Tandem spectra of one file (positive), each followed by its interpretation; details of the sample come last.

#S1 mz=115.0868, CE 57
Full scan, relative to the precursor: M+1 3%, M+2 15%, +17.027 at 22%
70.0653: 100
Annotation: Composition C5H11N2O+; not identified further. Likely class: Carboxylic acids and derivatives. Observed at 469 s.
Chance of each structure: 3-aminopiperidin-2-one, NC1CCCNC1=O as [M+H]+ 0.34; Ornithine, NCCCC(N)C(=O)O as [M+H-H2O]+ 0.28; prolinamide, NC(=O)C1CCCN1 as [M+H]+ 0.07; not listed 0.31
Peak formulas, by exact mass: m/z 70.0653 C4H8N+ (CH3NO lost)

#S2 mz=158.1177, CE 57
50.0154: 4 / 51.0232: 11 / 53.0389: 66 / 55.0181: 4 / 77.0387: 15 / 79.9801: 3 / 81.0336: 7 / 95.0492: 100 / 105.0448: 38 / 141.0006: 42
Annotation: Composition C8H16NO2+; not identified further. Observed at 470 s.
Peak formulas, by exact mass: m/z 95.0492 C6H7O+ (C2H9NO lost); m/z 81.0336 C5H5O+ (C3H11NO lost); m/z 77.0387 C6H5+ (C2H11NO2 lost); m/z 53.0389 C4H5+ (C4H11NO2 lost); m/z 51.0232 C4H3+ (C4H13NO2 lost)

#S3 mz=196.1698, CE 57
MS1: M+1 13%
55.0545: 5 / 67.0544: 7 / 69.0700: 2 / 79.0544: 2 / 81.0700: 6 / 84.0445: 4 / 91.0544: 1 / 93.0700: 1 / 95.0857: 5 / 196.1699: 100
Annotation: Composition C12H22NO+; not identified further. Observed at 471 s.
Peak formulas, by exact mass: m/z 196.1699 precursor; m/z 95.0857 C7H11+ (C5H11NO lost); m/z 93.0700 C7H9+ (C5H13NO lost); m/z 91.0544 C7H7+ (C5H15NO lost); m/z 84.0445 C4H6NO+ (C8H16 lost); m/z 81.0700 C6H9+ (C6H13NO lost); m/z 79.0544 C6H7+ (C6H15NO lost); m/z 69.0700 C5H9+ (C7H13NO lost); m/z 67.0544 C5H7+ (C7H15NO lost); m/z 55.0545 C4H7+ (C8H15NO lost)

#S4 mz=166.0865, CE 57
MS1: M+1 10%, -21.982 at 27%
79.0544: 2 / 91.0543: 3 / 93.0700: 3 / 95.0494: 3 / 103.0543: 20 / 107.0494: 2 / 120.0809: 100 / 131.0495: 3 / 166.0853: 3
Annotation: Neutral formula C9H11NO2 ([M+H]+); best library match Phenylalanine, SMILES C(N)(Cc1ccccc1)C(=O)O. Compound class: Organic acids and derivatives > Carboxylic acids and derivatives. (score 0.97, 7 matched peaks). Observed at 472 s.
Peak formulas, by exact mass: m/z 166.0853 precursor; m/z 131.0495 C9H7O+ (H2O + NH3 lost); m/z 120.0809 C8H10N+ (CH2O2 lost); m/z 107.0494 C7H7O+ (C2H5NO lost); m/z 103.0543 C8H7+ (CH5NO2 lost); m/z 93.0700 C7H9+ (C2H3NO2 lost); m/z 91.0543 C7H7+ (C2H5NO2 lost); m/z 79.0544 C6H7+ (C3H5NO2 lost)

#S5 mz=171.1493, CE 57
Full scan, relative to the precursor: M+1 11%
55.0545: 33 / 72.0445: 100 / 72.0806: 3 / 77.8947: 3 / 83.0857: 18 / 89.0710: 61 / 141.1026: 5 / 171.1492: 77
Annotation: Ion C9H19N2O+, likely [M+H]+ of C9H18N2O; structure open. Observed at 473 s.
Chance of each structure for C9H18N2O [M+H]+: 3-Cyclohexyl-1,1-dimethylurea, CN(C)C(=O)NC1CCCCC1 0.28; not listed 0.72
Peak formulas, by exact mass: m/z 171.1492 precursor; m/z 141.1026 C7H13N2O+ (C2H6 lost); m/z 89.0710 C3H9N2O+ (C6H10 lost); m/z 83.0857 C6H11+ (C3H8N2O lost); m/z 72.0445 C3H6NO+ (C6H13N lost); m/z 55.0545 C4H7+ (C5H12N2O lost)

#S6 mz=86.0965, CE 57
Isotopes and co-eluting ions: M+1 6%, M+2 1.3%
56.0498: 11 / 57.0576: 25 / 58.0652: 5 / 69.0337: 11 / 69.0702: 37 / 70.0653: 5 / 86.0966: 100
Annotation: Composition C5H12N+; not identified further. May be an in-source fragment. Observed at 473 s.
Peak formulas, by exact mass: m/z 86.0966 precursor; m/z 70.0653 C4H8N+ (CH4 lost); m/z 69.0702 C5H9+ (NH3 lost); m/z 58.0652 C3H8N+ (C2H4 lost); m/z 56.0498 C3H6N+ (C2H6 lost)

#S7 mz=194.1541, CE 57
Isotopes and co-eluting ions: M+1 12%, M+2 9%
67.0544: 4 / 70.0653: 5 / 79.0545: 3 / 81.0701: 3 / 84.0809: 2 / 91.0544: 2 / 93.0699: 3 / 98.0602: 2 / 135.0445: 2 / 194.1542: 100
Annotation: Ion C12H20NO+, likely [M+H]+ of C12H19NO; structure open. Observed at 474 s.
Chance of each structure for C12H19NO [M+H]+: 1-azatricyclo[7.3.1.05,13]tridecan-2-one, O=C1CCC2CCCC3CCCN1C32 0.15; 4-methyl-9-azatricyclo[7.3.0.03,5]dodecan-8-one, CC1C2CCC(=O)N3CCCC3CC12 0.06; C=CCC1CCCC(=O)N2CCCC12 0.05; not listed 0.74
Peak formulas, by exact mass: m/z 194.1542 precursor; m/z 98.0602 C5H8NO+ (C7H12 lost); m/z 93.0699 C7H9+ (C5H11NO lost); m/z 91.0544 C7H7+ (C5H13NO lost); m/z 84.0809 C5H10N+ (C7H10O lost); m/z 81.0701 C6H9+ (C6H11NO lost); m/z 79.0545 C6H7+ (C6H13NO lost); m/z 70.0653 C4H8N+ (C8H12O lost); m/z 67.0544 C5H7+ (C7H13NO lost)

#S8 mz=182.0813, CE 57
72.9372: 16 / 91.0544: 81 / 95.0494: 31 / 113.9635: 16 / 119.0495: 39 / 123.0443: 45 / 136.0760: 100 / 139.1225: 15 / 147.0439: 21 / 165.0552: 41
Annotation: C9H11NO3, [M+H]+: Tyrosine or an isomer (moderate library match). NC(Cc1ccc(O)cc1)C(=O)O. (Organic acids and derivatives > Carboxylic acids and derivatives). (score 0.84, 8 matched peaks). Observed at 474 s.
Peak formulas, by exact mass: m/z 165.0552 C9H9O3+ (NH3 lost); m/z 147.0439 C9H7O2+ (H2O + NH3 lost); m/z 136.0760 C8H10NO+ (CH2O2 lost); m/z 123.0443 C7H7O2+ (C2H5NO lost); m/z 119.0495 C8H7O+ (CH5NO2 lost); m/z 95.0494 C6H7O+ (C3H5NO2 lost); m/z 91.0544 C7H7+ (C2H5NO3 lost)

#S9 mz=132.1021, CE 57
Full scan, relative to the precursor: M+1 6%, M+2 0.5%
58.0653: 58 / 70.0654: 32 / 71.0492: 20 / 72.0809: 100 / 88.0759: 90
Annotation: Composition C6H14NO2+; not identified further. Observed at 474 s.
Peak formulas, by exact mass: m/z 88.0759 C4H10NO+ (C2H4O lost); m/z 72.0809 C4H10N+ (C2H4O2 lost); m/z 71.0492 C4H7O+ (C2H7NO lost); m/z 70.0654 C4H8N+ (C2H6O2 lost); m/z 58.0653 C3H8N+ (C3H6O2 lost)

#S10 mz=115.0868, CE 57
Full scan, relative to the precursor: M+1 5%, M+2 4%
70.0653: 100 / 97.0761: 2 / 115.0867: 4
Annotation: Composition C5H11N2O+; not identified further. Likely class: Carboxylic acids and derivatives. Observed at 475 s.
Chance of each structure: 3-aminopiperidin-2-one, NC1CCCNC1=O as [M+H]+ 0.34; Ornithine, NCCCC(N)C(=O)O as [M+H-H2O]+ 0.28; prolinamide, NC(=O)C1CCCN1 as [M+H]+ 0.07; not listed 0.31
Peak formulas, by exact mass: m/z 115.0867 precursor; m/z 70.0653 C4H8N+ (CH3NO lost)

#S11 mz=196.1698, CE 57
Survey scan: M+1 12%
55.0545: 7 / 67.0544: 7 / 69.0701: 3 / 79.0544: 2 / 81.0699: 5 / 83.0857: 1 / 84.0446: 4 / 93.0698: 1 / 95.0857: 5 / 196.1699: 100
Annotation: Ion C12H22NO+, likely [M+H]+ of C12H21NO; structure open. Observed at 475 s.
Chance of each structure for C12H21NO [M+H]+: 5-[(E)-oct-1-enyl]pyrrolidin-2-one, CCCCCCC=CC1CCC(=O)N1 0.16; not listed 0.84
Peak formulas, by exact mass: m/z 196.1699 precursor; m/z 95.0857 C7H11+ (C5H11NO lost); m/z 93.0698 C7H9+ (C5H13NO lost); m/z 84.0446 C4H6NO+ (C8H16 lost); m/z 83.0857 C6H11+ (C6H11NO lost); m/z 81.0699 C6H9+ (C6H13NO lost); m/z 79.0544 C6H7+ (C6H15NO lost); m/z 69.0701 C5H9+ (C7H13NO lost); m/z 67.0544 C5H7+ (C7H15NO lost); m/z 55.0545 C4H7+ (C8H15NO lost)

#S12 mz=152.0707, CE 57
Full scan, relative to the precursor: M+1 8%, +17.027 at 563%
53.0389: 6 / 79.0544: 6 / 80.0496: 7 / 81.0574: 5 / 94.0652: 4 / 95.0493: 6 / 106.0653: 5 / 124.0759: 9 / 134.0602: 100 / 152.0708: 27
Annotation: Composition C8H10NO2+; not identified further. Observed at 476 s.
Peak formulas, by exact mass: m/z 152.0708 precursor; m/z 134.0602 C8H8NO+ (H2O lost); m/z 124.0759 C7H10NO+ (CO lost); m/z 106.0653 C7H8N+ (CH2O2 lost); m/z 95.0493 C6H7O+ (C2H3NO lost); m/z 94.0652 C6H8N+ (C2H2O2 lost); m/z 80.0496 C5H6N+ (C3H4O2 lost); m/z 79.0544 C6H7+ (C2H3NO2 lost); m/z 53.0389 C4H5+ (C4H5NO2 lost)

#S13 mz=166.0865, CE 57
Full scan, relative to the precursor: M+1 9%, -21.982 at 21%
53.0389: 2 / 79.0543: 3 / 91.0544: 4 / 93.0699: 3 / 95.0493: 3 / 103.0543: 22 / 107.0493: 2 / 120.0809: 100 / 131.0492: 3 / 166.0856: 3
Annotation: Phenylalanine, C9H11NO2, [M+H]+, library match (level 2). SMILES C(c1ccccc1)C(N)C(=O)O. Compound class: Organic acids and derivatives / Carboxylic acids and derivatives. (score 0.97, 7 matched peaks). Observed at 477 s.
Peak formulas, by exact mass: m/z 166.0856 precursor; m/z 131.0492 C9H7O+ (H2O + NH3 lost); m/z 120.0809 C8H10N+ (CH2O2 lost); m/z 107.0493 C7H7O+ (C2H5NO lost); m/z 103.0543 C8H7+ (CH5NO2 lost); m/z 93.0699 C7H9+ (C2H3NO2 lost); m/z 91.0544 C7H7+ (C2H5NO2 lost); m/z 79.0543 C6H7+ (C3H5NO2 lost)

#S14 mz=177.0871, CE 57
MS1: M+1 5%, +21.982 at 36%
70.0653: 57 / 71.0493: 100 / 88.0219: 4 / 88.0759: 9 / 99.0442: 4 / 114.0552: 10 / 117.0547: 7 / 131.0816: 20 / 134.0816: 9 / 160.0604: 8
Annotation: Ion C6H13N2O4+, likely [M+H]+ of C6H12N2O4; structure open. Observed at 477 s.
Chance of each structure for C6H12N2O4 [M+H]+: NC(=O)OCCCC(N)C(=O)O (in silico) 0.14; 5-(carbamoylamino)-2-hydroxypentanoic acid, NC(=O)NCCCC(O)C(=O)O (in silico) 0.09; not listed 0.77
Peak formulas, by exact mass: m/z 160.0604 C6H10NO4+ (NH3 lost); m/z 134.0816 C5H12NO3+ (HNCO lost); m/z 131.0816 C5H11N2O2+ (CH2O2 lost); m/z 117.0547 C5H9O3+ (CH4N2O lost); m/z 114.0552 C5H8NO2+ (CH5NO2 lost); m/z 99.0442 C5H7O2+ (CH6N2O2 lost); m/z 88.0759 C4H10NO+ (C2H3NO3 lost); m/z 71.0493 C4H7O+ (C2H6N2O3 lost); m/z 70.0653 C4H8N+ (C2H5NO4 lost)

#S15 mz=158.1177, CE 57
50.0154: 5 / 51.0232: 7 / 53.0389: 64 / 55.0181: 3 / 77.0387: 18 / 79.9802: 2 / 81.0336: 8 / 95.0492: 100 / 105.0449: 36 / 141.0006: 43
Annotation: Composition C8H16NO2+; not identified further. Observed at 477 s.
Peak formulas, by exact mass: m/z 95.0492 C6H7O+ (C2H9NO lost); m/z 81.0336 C5H5O+ (C3H11NO lost); m/z 77.0387 C6H5+ (C2H11NO2 lost); m/z 53.0389 C4H5+ (C4H11NO2 lost); m/z 51.0232 C4H3+ (C4H13NO2 lost)

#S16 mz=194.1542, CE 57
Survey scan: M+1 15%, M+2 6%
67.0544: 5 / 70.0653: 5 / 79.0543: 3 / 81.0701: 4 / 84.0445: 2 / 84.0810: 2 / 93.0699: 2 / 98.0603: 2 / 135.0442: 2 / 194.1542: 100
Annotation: Ion C12H20NO+, likely [M+H]+ of C12H19NO; structure open. Observed at 479 s.
Chance of each structure for C12H19NO [M+H]+: 1-azatricyclo[7.3.1.05,13]tridecan-2-one, O=C1CCC2CCCC3CCCN1C32 0.15; 4-methyl-9-azatricyclo[7.3.0.03,5]dodecan-8-one, CC1C2CCC(=O)N3CCCC3CC12 0.06; C=CCC1CCCC(=O)N2CCCC12 0.05; not listed 0.74
Peak formulas, by exact mass: m/z 194.1542 precursor; m/z 98.0603 C5H8NO+ (C7H12 lost); m/z 93.0699 C7H9+ (C5H11NO lost); m/z 84.0810 C5H10N+ (C7H10O lost); m/z 84.0445 C4H6NO+ (C8H14 lost); m/z 81.0701 C6H9+ (C6H11NO lost); m/z 79.0543 C6H7+ (C6H13NO lost); m/z 70.0653 C4H8N+ (C8H12O lost); m/z 67.0544 C5H7+ (C7H13NO lost)

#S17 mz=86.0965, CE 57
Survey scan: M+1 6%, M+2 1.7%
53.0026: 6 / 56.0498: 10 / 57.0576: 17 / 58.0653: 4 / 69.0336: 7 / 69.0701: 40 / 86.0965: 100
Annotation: Composition C5H12N+; not identified further. Observed at 479 s.
Peak formulas, by exact mass: m/z 86.0965 precursor; m/z 69.0701 C5H9+ (NH3 lost); m/z 58.0653 C3H8N+ (C2H4 lost); m/z 56.0498 C3H6N+ (C2H6 lost)

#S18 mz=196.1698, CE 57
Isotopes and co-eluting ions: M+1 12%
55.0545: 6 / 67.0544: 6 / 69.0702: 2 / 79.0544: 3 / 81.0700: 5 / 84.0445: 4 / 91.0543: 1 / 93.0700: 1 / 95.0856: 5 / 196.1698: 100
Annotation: Ion C12H22NO+, likely [M+H]+ of C12H21NO; structure open. Observed at 480 s.
Chance of each structure for C12H21NO [M+H]+: 5-[(E)-oct-1-enyl]pyrrolidin-2-one, CCCCCCC=CC1CCC(=O)N1 0.16; not listed 0.84
Peak formulas, by exact mass: m/z 196.1698 precursor; m/z 95.0856 C7H11+ (C5H11NO lost); m/z 93.0700 C7H9+ (C5H13NO lost); m/z 91.0543 C7H7+ (C5H15NO lost); m/z 84.0445 C4H6NO+ (C8H16 lost); m/z 81.0700 C6H9+ (C6H13NO lost); m/z 79.0544 C6H7+ (C6H15NO lost); m/z 69.0702 C5H9+ (C7H13NO lost); m/z 67.0544 C5H7+ (C7H15NO lost); m/z 55.0545 C4H7+ (C8H15NO lost)

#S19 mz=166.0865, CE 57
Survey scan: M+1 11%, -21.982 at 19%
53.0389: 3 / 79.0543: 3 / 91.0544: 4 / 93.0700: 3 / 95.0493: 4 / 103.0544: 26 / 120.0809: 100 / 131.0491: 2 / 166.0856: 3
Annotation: Neutral formula C9H11NO2 ([M+H]+); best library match Phenylalanine, SMILES NC(Cc1ccccc1)C(=O)O. Class: Carboxylic acids and derivatives. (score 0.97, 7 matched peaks). Observed at 482 s.
Peak formulas, by exact mass: m/z 166.0856 precursor; m/z 120.0809 C8H10N+ (CH2O2 lost); m/z 103.0544 C8H7+ (CH5NO2 lost); m/z 95.0493 C6H7O+ (C3H5NO lost); m/z 93.0700 C7H9+ (C2H3NO2 lost); m/z 91.0544 C7H7+ (C2H5NO2 lost); m/z 79.0543 C6H7+ (C3H5NO2 lost); m/z 53.0389 C4H5+ (C5H7NO2 lost)

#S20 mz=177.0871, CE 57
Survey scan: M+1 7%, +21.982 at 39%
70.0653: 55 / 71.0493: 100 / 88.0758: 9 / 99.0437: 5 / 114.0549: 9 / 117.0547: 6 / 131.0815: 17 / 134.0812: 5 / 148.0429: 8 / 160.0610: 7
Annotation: Ion C6H13N2O4+, likely [M+H]+ of C6H12N2O4; structure open. Observed at 482 s.
Chance of each structure for C6H12N2O4 [M+H]+: NC(=O)OCCCC(N)C(=O)O (in silico) 0.14; 5-(carbamoylamino)-2-hydroxypentanoic acid, NC(=O)NCCCC(O)C(=O)O (in silico) 0.09; not listed 0.77
Peak formulas, by exact mass: m/z 160.0610 C6H10NO4+ (NH3 lost); m/z 134.0812 C5H12NO3+ (HNCO lost); m/z 131.0815 C5H11N2O2+ (CH2O2 lost); m/z 117.0547 C5H9O3+ (CH4N2O lost); m/z 114.0549 C5H8NO2+ (CH5NO2 lost); m/z 99.0437 C5H7O2+ (CH6N2O2 lost); m/z 88.0758 C4H10NO+ (C2H3NO3 lost); m/z 71.0493 C4H7O+ (C2H6N2O3 lost); m/z 70.0653 C4H8N+ (C2H5NO4 lost)

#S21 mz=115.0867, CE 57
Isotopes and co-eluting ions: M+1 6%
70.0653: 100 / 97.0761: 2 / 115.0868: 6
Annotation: Composition C5H11N2O+; not identified further. Likely class: Carboxylic acids and derivatives. Observed at 482 s.
Chance of each structure: 3-aminopiperidin-2-one, NC1CCCNC1=O as [M+H]+ 0.34; Ornithine, NCCCC(N)C(=O)O as [M+H-H2O]+ 0.28; prolinamide, NC(=O)C1CCCN1 as [M+H]+ 0.07; not listed 0.31
Peak formulas, by exact mass: m/z 115.0868 precursor; m/z 70.0653 C4H8N+ (CH3NO lost)

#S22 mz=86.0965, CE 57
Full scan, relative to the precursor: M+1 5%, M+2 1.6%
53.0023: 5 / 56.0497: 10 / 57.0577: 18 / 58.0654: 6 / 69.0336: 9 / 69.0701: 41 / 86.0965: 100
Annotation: Composition C5H12N+; not identified further. Observed at 484 s.
Peak formulas, by exact mass: m/z 86.0965 precursor; m/z 69.0701 C5H9+ (NH3 lost); m/z 58.0654 C3H8N+ (C2H4 lost); m/z 56.0497 C3H6N+ (C2H6 lost)

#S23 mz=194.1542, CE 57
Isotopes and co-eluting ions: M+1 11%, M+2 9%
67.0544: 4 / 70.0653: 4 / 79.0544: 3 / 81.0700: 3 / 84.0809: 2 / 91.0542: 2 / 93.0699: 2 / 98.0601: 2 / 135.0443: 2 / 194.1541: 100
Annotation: Ion C12H20NO+, likely [M+H]+ of C12H19NO; structure open. Observed at 484 s.
Chance of each structure for C12H19NO [M+H]+: 1-azatricyclo[7.3.1.05,13]tridecan-2-one, O=C1CCC2CCCC3CCCN1C32 0.15; 4-methyl-9-azatricyclo[7.3.0.03,5]dodecan-8-one, CC1C2CCC(=O)N3CCCC3CC12 0.06; C=CCC1CCCC(=O)N2CCCC12 0.05; not listed 0.74
Peak formulas, by exact mass: m/z 194.1541 precursor; m/z 98.0601 C5H8NO+ (C7H12 lost); m/z 93.0699 C7H9+ (C5H11NO lost); m/z 91.0542 C7H7+ (C5H13NO lost); m/z 84.0809 C5H10N+ (C7H10O lost); m/z 81.0700 C6H9+ (C6H11NO lost); m/z 79.0544 C6H7+ (C6H13NO lost); m/z 70.0653 C4H8N+ (C8H12O lost); m/z 67.0544 C5H7+ (C7H13NO lost)

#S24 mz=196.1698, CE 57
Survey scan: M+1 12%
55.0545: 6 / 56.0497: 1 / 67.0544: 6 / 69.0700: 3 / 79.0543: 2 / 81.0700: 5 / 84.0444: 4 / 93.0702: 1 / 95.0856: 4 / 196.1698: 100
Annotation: Ion C12H22NO+, likely [M+H]+ of C12H21NO; structure open. Observed at 485 s.
Chance of each structure for C12H21NO [M+H]+: 5-[(E)-oct-1-enyl]pyrrolidin-2-one, CCCCCCC=CC1CCC(=O)N1 0.16; not listed 0.84
Peak formulas, by exact mass: m/z 196.1698 precursor; m/z 95.0856 C7H11+ (C5H11NO lost); m/z 93.0702 C7H9+ (C5H13NO lost); m/z 84.0444 C4H6NO+ (C8H16 lost); m/z 81.0700 C6H9+ (C6H13NO lost); m/z 79.0543 C6H7+ (C6H15NO lost); m/z 69.0700 C5H9+ (C7H13NO lost); m/z 67.0544 C5H7+ (C7H15NO lost); m/z 56.0497 C3H6N+ (C9H16O lost); m/z 55.0545 C4H7+ (C8H15NO lost)

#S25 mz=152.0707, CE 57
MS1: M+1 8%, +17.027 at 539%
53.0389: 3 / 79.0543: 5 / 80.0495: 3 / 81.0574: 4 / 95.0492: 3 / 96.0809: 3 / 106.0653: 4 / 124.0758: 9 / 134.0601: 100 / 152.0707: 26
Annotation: Composition C8H10NO2+; not identified further. Observed at 486 s.
Peak formulas, by exact mass: m/z 152.0707 precursor; m/z 134.0601 C8H8NO+ (H2O lost); m/z 124.0758 C7H10NO+ (CO lost); m/z 106.0653 C7H8N+ (CH2O2 lost); m/z 79.0543 C6H7+ (C2H3NO2 lost)

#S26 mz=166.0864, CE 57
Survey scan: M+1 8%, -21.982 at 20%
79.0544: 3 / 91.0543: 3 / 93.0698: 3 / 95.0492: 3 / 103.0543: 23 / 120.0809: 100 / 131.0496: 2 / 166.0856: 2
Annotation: Level 2: Phenylalanine | C9H11NO2 | [M+H]+ | NC(Cc1ccccc1)C(=O)O. (Organic acids and derivatives / Carboxylic acids and derivatives). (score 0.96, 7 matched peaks). Observed at 486 s.
Peak formulas, by exact mass: m/z 166.0856 precursor; m/z 131.0496 C9H7O+ (H2O + NH3 lost); m/z 120.0809 C8H10N+ (CH2O2 lost); m/z 103.0543 C8H7+ (CH5NO2 lost); m/z 93.0698 C7H9+ (C2H3NO2 lost); m/z 91.0543 C7H7+ (C2H5NO2 lost); m/z 79.0544 C6H7+ (C3H5NO2 lost)

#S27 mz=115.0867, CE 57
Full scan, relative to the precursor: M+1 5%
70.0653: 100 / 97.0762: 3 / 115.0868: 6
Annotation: Composition C5H11N2O+; not identified further. Likely class: Carboxylic acids and derivatives. Observed at 487 s.
Chance of each structure: 3-aminopiperidin-2-one, NC1CCCNC1=O as [M+H]+ 0.34; Ornithine, NCCCC(N)C(=O)O as [M+H-H2O]+ 0.28; prolinamide, NC(=O)C1CCCN1 as [M+H]+ 0.07; not listed 0.31
Peak formulas, by exact mass: m/z 115.0868 precursor; m/z 70.0653 C4H8N+ (CH3NO lost)

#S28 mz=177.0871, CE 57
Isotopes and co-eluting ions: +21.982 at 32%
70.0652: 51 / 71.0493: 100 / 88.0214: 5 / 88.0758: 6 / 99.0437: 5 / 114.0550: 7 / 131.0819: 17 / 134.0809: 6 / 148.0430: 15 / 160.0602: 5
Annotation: Ion C6H13N2O4+, likely [M+H]+ of C6H12N2O4; structure open. Observed at 487 s.
Chance of each structure for C6H12N2O4 [M+H]+: NC(=O)OCCCC(N)C(=O)O (in silico) 0.14; 5-(carbamoylamino)-2-hydroxypentanoic acid, NC(=O)NCCCC(O)C(=O)O (in silico) 0.09; not listed 0.77
Peak formulas, by exact mass: m/z 160.0602 C6H10NO4+ (NH3 lost); m/z 134.0809 C5H12NO3+ (HNCO lost); m/z 131.0819 C5H11N2O2+ (CH2O2 lost); m/z 114.0550 C5H8NO2+ (CH5NO2 lost); m/z 99.0437 C5H7O2+ (CH6N2O2 lost); m/z 88.0758 C4H10NO+ (C2H3NO3 lost); m/z 71.0493 C4H7O+ (C2H6N2O3 lost); m/z 70.0652 C4H8N+ (C2H5NO4 lost)

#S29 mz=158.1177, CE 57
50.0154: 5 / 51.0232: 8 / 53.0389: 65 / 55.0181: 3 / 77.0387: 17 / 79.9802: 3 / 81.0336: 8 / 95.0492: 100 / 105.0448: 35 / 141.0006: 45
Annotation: Composition C8H16NO2+; not identified further. Observed at 487 s.
Peak formulas, by exact mass: m/z 95.0492 C6H7O+ (C2H9NO lost); m/z 81.0336 C5H5O+ (C3H11NO lost); m/z 77.0387 C6H5+ (C2H11NO2 lost); m/z 53.0389 C4H5+ (C4H11NO2 lost); m/z 51.0232 C4H3+ (C4H13NO2 lost)

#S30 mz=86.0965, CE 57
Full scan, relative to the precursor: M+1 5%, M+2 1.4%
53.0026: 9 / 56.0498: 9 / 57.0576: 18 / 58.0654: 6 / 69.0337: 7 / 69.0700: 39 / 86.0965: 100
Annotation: Composition C5H12N+; not identified further. May be an in-source fragment. Observed at 489 s.
Peak formulas, by exact mass: m/z 86.0965 precursor; m/z 69.0700 C5H9+ (NH3 lost); m/z 58.0654 C3H8N+ (C2H4 lost); m/z 56.0498 C3H6N+ (C2H6 lost)

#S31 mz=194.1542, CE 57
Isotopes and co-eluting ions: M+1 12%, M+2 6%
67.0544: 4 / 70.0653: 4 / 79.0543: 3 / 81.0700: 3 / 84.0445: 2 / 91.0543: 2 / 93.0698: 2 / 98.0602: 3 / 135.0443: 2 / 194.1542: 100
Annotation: Ion C12H20NO+, likely [M+H]+ of C12H19NO; structure open. Observed at 489 s.
Chance of each structure for C12H19NO [M+H]+: 1-azatricyclo[7.3.1.05,13]tridecan-2-one, O=C1CCC2CCCC3CCCN1C32 0.15; 4-methyl-9-azatricyclo[7.3.0.03,5]dodecan-8-one, CC1C2CCC(=O)N3CCCC3CC12 0.06; C=CCC1CCCC(=O)N2CCCC12 0.05; not listed 0.74
Peak formulas, by exact mass: m/z 194.1542 precursor; m/z 98.0602 C5H8NO+ (C7H12 lost); m/z 93.0698 C7H9+ (C5H11NO lost); m/z 91.0543 C7H7+ (C5H13NO lost); m/z 84.0445 C4H6NO+ (C8H14 lost); m/z 81.0700 C6H9+ (C6H11NO lost); m/z 79.0543 C6H7+ (C6H13NO lost); m/z 70.0653 C4H8N+ (C8H12O lost); m/z 67.0544 C5H7+ (C7H13NO lost)

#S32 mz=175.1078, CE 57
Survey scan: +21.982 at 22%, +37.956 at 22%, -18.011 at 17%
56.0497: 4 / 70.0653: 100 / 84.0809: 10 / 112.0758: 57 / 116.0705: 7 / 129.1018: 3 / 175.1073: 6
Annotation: Composition C7H15N2O3+; not identified further. Likely class: Carboxylic acids and derivatives. Observed at 490 s.
Chance of each structure for C7H14N2O3 [M+H]+: N-epsilon-Formyl-L-lysine, NC(CCCCNC=O)C(=O)O 0.27; not listed 0.73
Peak formulas, by exact mass: m/z 175.1073 precursor; m/z 116.0705 C5H10NO2+ (C2H5NO lost); m/z 112.0758 C6H10NO+ (CH5NO2 lost); m/z 84.0809 C5H10N+ (C2H5NO3 lost); m/z 70.0653 C4H8N+ (C3H7NO3 lost)

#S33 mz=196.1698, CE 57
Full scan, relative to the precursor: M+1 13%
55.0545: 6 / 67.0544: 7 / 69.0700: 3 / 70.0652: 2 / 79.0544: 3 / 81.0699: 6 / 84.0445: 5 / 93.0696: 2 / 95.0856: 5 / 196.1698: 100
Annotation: Ion C12H22NO+, likely [M+H]+ of C12H21NO; structure open. Observed at 490 s.
Chance of each structure for C12H21NO [M+H]+: 5-[(E)-oct-1-enyl]pyrrolidin-2-one, CCCCCCC=CC1CCC(=O)N1 0.16; not listed 0.84
Peak formulas, by exact mass: m/z 196.1698 precursor; m/z 95.0856 C7H11+ (C5H11NO lost); m/z 93.0696 C7H9+ (C5H13NO lost); m/z 84.0445 C4H6NO+ (C8H16 lost); m/z 81.0699 C6H9+ (C6H13NO lost); m/z 79.0544 C6H7+ (C6H15NO lost); m/z 70.0652 C4H8N+ (C8H14O lost); m/z 69.0700 C5H9+ (C7H13NO lost); m/z 67.0544 C5H7+ (C7H15NO lost); m/z 55.0545 C4H7+ (C8H15NO lost)

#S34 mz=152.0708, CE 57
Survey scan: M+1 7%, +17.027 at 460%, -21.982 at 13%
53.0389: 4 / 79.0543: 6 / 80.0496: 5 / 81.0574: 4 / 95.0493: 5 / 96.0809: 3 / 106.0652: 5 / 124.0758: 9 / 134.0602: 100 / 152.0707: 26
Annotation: Composition C8H10NO2+; not identified further. Observed at 491 s.
Peak formulas, by exact mass: m/z 152.0707 precursor; m/z 134.0602 C8H8NO+ (H2O lost); m/z 124.0758 C7H10NO+ (CO lost); m/z 106.0652 C7H8N+ (CH2O2 lost); m/z 95.0493 C6H7O+ (C2H3NO lost); m/z 80.0496 C5H6N+ (C3H4O2 lost); m/z 79.0543 C6H7+ (C2H3NO2 lost); m/z 53.0389 C4H5+ (C4H5NO2 lost)

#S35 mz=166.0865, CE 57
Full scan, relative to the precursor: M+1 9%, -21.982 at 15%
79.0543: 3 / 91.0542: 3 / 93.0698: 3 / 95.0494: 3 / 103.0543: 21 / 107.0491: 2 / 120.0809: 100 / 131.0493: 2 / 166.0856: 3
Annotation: C9H11NO2, seen as [M+H]+. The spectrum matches Phenylalanine, c1(CC(N)C(=O)O)ccccc1 (MSI level 2). Isomers are not excluded. Belongs to Carboxylic acids and derivatives. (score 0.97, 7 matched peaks). Observed at 492 s.
Peak formulas, by exact mass: m/z 166.0856 precursor; m/z 131.0493 C9H7O+ (H2O + NH3 lost); m/z 120.0809 C8H10N+ (CH2O2 lost); m/z 107.0491 C7H7O+ (C2H5NO lost); m/z 103.0543 C8H7+ (CH5NO2 lost); m/z 93.0698 C7H9+ (C2H3NO2 lost); m/z 91.0542 C7H7+ (C2H5NO2 lost); m/z 79.0543 C6H7+ (C3H5NO2 lost)

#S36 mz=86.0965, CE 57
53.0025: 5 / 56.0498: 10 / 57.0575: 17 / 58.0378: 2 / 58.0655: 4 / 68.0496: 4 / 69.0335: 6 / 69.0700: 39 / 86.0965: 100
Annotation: Composition C5H12N+; not identified further. Observed at 493 s.
Peak formulas, by exact mass: m/z 86.0965 precursor; m/z 69.0700 C5H9+ (NH3 lost); m/z 58.0655 C3H8N+ (C2H4 lost); m/z 56.0498 C3H6N+ (C2H6 lost)

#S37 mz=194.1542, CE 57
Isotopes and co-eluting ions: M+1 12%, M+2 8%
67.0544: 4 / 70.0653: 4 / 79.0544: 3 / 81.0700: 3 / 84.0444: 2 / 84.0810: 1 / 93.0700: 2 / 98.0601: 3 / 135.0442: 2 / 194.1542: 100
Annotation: Ion C12H20NO+, likely [M+H]+ of C12H19NO; structure open. Observed at 494 s.
Chance of each structure for C12H19NO [M+H]+: 1-azatricyclo[7.3.1.05,13]tridecan-2-one, O=C1CCC2CCCC3CCCN1C32 0.15; 4-methyl-9-azatricyclo[7.3.0.03,5]dodecan-8-one, CC1C2CCC(=O)N3CCCC3CC12 0.06; C=CCC1CCCC(=O)N2CCCC12 0.05; not listed 0.74
Peak formulas, by exact mass: m/z 194.1542 precursor; m/z 98.0601 C5H8NO+ (C7H12 lost); m/z 93.0700 C7H9+ (C5H11NO lost); m/z 84.0810 C5H10N+ (C7H10O lost); m/z 84.0444 C4H6NO+ (C8H14 lost); m/z 81.0700 C6H9+ (C6H11NO lost); m/z 79.0544 C6H7+ (C6H13NO lost); m/z 70.0653 C4H8N+ (C8H12O lost); m/z 67.0544 C5H7+ (C7H13NO lost)

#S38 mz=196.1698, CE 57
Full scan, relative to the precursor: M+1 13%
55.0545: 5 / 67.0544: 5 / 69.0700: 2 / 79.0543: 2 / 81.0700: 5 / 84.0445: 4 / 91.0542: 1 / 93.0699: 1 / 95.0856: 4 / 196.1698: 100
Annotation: Ion C12H22NO+, likely [M+H]+ of C12H21NO; structure open. Observed at 495 s.
Chance of each structure for C12H21NO [M+H]+: 5-[(E)-oct-1-enyl]pyrrolidin-2-one, CCCCCCC=CC1CCC(=O)N1 0.17; not listed 0.83
Peak formulas, by exact mass: m/z 196.1698 precursor; m/z 95.0856 C7H11+ (C5H11NO lost); m/z 93.0699 C7H9+ (C5H13NO lost); m/z 91.0542 C7H7+ (C5H15NO lost); m/z 84.0445 C4H6NO+ (C8H16 lost); m/z 81.0700 C6H9+ (C6H13NO lost); m/z 79.0543 C6H7+ (C6H15NO lost); m/z 69.0700 C5H9+ (C7H13NO lost); m/z 67.0544 C5H7+ (C7H15NO lost); m/z 55.0545 C4H7+ (C8H15NO lost)

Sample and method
Study organism: Eggerthella lenta
MS platform: Thermo Q Exactive HF hybrid Orbitrap
Sample: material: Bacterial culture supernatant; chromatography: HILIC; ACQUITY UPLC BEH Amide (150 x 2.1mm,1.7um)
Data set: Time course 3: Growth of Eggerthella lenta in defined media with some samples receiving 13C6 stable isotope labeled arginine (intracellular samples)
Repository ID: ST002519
